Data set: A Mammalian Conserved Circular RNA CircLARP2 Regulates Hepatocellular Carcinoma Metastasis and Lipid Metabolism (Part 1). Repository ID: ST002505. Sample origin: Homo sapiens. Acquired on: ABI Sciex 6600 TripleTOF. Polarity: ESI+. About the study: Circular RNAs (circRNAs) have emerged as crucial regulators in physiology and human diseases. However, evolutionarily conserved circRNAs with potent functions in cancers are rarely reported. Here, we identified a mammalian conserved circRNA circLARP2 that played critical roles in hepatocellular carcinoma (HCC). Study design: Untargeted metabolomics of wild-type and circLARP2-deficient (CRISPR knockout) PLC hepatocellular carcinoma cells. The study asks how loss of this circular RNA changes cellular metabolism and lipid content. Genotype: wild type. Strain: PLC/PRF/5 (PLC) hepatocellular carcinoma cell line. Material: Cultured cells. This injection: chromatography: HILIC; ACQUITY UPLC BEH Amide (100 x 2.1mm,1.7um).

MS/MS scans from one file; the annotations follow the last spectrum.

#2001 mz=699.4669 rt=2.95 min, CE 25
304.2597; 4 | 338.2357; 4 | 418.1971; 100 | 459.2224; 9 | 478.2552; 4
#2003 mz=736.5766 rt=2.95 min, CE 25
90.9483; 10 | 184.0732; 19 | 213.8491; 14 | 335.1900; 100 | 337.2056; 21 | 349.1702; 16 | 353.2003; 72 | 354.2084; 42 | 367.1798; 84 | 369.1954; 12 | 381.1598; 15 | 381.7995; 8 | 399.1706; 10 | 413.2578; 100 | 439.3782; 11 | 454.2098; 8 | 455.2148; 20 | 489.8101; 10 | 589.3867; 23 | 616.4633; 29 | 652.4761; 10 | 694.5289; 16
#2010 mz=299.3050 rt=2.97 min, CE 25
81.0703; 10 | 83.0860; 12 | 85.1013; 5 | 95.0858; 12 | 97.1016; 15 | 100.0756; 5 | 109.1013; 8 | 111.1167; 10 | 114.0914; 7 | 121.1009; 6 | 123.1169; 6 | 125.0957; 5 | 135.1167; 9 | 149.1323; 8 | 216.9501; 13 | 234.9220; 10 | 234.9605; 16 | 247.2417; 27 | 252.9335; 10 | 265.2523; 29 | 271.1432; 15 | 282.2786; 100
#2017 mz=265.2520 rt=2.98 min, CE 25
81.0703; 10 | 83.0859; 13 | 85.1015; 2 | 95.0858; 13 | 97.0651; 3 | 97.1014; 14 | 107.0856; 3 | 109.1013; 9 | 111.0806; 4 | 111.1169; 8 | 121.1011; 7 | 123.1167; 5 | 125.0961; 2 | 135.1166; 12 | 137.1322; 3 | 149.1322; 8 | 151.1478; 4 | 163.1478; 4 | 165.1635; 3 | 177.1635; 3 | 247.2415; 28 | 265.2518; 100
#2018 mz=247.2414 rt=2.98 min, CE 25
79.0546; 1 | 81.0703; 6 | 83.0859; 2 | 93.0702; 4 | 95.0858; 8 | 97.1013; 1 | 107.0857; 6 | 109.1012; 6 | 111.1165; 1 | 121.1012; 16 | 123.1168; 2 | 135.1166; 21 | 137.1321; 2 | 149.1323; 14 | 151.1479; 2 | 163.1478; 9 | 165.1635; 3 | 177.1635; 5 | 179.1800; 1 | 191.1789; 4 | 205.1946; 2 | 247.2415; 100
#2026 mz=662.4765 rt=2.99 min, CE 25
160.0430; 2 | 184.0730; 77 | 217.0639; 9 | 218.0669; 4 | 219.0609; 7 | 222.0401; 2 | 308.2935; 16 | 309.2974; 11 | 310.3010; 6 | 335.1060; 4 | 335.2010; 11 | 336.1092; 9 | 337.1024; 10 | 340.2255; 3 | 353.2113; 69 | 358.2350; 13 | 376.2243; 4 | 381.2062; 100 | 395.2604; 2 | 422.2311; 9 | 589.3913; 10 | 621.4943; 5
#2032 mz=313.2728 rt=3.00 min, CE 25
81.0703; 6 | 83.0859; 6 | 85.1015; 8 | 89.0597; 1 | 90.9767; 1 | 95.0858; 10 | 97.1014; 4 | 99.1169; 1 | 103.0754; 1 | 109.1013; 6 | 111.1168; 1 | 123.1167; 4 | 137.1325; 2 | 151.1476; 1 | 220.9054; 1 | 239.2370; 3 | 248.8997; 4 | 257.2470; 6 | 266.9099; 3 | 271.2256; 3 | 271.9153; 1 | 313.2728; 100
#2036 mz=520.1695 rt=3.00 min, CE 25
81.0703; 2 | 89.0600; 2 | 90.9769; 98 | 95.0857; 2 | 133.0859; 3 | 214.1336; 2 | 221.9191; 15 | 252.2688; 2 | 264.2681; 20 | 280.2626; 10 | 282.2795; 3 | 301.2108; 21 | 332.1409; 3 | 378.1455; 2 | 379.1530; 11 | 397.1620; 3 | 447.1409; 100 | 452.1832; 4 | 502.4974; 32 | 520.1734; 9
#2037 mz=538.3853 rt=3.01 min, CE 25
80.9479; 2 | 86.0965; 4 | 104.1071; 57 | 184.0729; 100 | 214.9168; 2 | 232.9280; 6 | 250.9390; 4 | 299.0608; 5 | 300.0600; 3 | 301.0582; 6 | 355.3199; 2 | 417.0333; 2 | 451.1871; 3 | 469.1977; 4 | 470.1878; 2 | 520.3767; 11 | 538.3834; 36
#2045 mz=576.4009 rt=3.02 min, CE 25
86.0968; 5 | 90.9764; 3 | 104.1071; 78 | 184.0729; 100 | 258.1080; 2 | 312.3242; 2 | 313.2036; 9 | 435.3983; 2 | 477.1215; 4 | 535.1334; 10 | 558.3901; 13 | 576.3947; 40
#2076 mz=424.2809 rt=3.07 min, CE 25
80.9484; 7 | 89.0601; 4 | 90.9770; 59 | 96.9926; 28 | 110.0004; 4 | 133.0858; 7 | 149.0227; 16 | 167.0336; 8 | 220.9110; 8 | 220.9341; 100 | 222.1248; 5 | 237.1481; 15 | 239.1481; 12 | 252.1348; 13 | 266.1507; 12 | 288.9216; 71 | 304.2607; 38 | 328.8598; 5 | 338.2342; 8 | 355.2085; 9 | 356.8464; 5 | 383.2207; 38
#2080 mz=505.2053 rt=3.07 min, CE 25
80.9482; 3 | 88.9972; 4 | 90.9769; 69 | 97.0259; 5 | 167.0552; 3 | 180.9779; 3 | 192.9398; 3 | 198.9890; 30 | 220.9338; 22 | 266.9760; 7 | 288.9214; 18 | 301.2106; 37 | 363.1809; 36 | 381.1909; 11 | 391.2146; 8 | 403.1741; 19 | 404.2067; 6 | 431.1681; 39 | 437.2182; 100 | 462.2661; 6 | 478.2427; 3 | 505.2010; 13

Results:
2001 (699.4669): Unassigned.
2003 (736.5766): No annotation.
2010 (299.3050): Ion formula C18H39N2O+; adduct and structure open.
Peaks:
282.2786 C18H36NO+ (NH3 lost)
149.1323 C11H17+ (C7H22N2O lost)
135.1167 C10H15+ (C8H24N2O lost)
125.0957 C8H13O+ (C10H26N2 lost)
123.1169 C9H15+ (C9H24N2O lost)
121.1009 C9H13+ (C9H26N2O lost)
114.0914 C6H12NO+ (C12H27N lost)
111.1167 C8H15+ (C10H24N2O lost)
109.1013 C8H13+ (C10H26N2O lost)
100.0756 C5H10NO+ (C13H29N lost)
97.1016 C7H13+
95.0858 C7H11+
85.1013 C6H13+
83.0860 C6H11+
81.0703 C6H9+
2017 (265.2520): Ion formula C18H33O+; adduct and structure open. Likely class: Fatty Acyls. Confidence 1.00.
Peaks:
265.2518 C18H33O+ (precursor)
247.2415 C18H31+ (H2O lost)
177.1635 C13H21+ (C5H12O lost)
165.1635 C12H21+ (C6H12O lost)
163.1478 C12H19+ (C6H14O lost)
151.1478 C11H19+ (C7H14O lost)
149.1322 C11H17+ (C7H16O lost)
137.1322 C10H17+ (C8H16O lost)
135.1166 C10H15+ (C8H18O lost)
125.0961 C8H13O+ (C10H20 lost)
123.1167 C9H15+ (C9H18O lost)
121.1011 C9H13+ (C9H20O lost)
111.1169 C8H15+ (C10H18O lost)
111.0806 C7H11O+ (C11H22 lost)
109.1013 C8H13+ (C10H20O lost)
107.0856 C8H11+ (C10H22O lost)
97.1014 C7H13+ (C11H20O lost)
97.0651 C6H9O+ (C12H24 lost)
95.0858 C7H11+ (C11H22O lost)
85.1015 C6H13+ (C12H20O lost)
83.0859 C6H11+ (C12H22O lost)
81.0703 C6H9+ (C12H24O lost)
2018 (247.2414): Ion formula C18H31+; adduct and structure open. May be an in-source fragment. Confidence 1.00.
Peaks:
247.2415 C18H31+ (precursor)
205.1946 C15H25+ (C3H6 lost)
191.1789 C14H23+ (C4H8 lost)
179.1800 C13H23+ (C5H8 lost)
177.1635 C13H21+ (C5H10 lost)
165.1635 C12H21+ (C6H10 lost)
163.1478 C12H19+ (C6H12 lost)
151.1479 C11H19+ (C7H12 lost)
149.1323 C11H17+ (C7H14 lost)
137.1321 C10H17+ (C8H14 lost)
135.1166 C10H15+ (C8H16 lost)
123.1168 C9H15+ (C9H16 lost)
121.1012 C9H13+ (C9H18 lost)
111.1165 C8H15+ (C10H16 lost)
109.1012 C8H13+ (C10H18 lost)
107.0857 C8H11+ (C10H20 lost)
97.1013 C7H13+ (C11H18 lost)
95.0858 C7H11+ (C11H20 lost)
93.0702 C7H9+ (C11H22 lost)
83.0859 C6H11+ (C12H20 lost)
81.0703 C6H9+ (C12H22 lost)
79.0546 C6H7+ (C12H24 lost)
2026 (662.4765): [M+H]+ of PC 27:1, C35H68NO8P (rule-based lipid annotation).
Peaks:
422.2311 C19H37NO7P+
376.2243 C18H35NO5P+
358.2350 C15H37NO6P+
353.2113 C23H29O3+
335.2010 C23H27O2+
184.0730 C5H15NO4P+
2032 (313.2728): Ion formula C19H37O3+; adduct and structure open. Likely class: Glycerolipids.
Peaks:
313.2728 C19H37O3+ (precursor)
257.2470 C16H33O2+ (C3H4O lost)
239.2370 C16H31O+ (C3H6O2 lost)
151.1476 C11H19+ (C8H18O3 lost)
137.1325 C10H17+ (C9H20O3 lost)
123.1167 C9H15+ (C10H22O3 lost)
111.1168 C8H15+
109.1013 C8H13+
103.0754 C5H11O2+
99.1169 C7H15+
97.1014 C7H13+
95.0858 C7H11+
85.1015 C6H13+
83.0859 C6H11+
81.0703 C6H9+
2036 (520.1695): Unknown.
2037 (538.3853): Fragments are those of a lysophosphatidylcholine. Mass fits LPC 19:0, C27H56NO7P, as [M+H]+.
Peaks:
538.3834 C27H57NO7P+ (precursor)
520.3767 C27H55NO6P+ (H2O lost)
184.0729 C5H15NO4P+
104.1071 C5H14NO+
2045 (576.4009): Lipid: LPC 22:2 (C30H58NO7P, [M+H]+).
Peaks:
184.0729 C5H15NO4P+
104.1071 C5H14NO+
86.0968 C5H12N+
2076 (424.2809): Unassigned.
2080 (505.2053): No annotation.
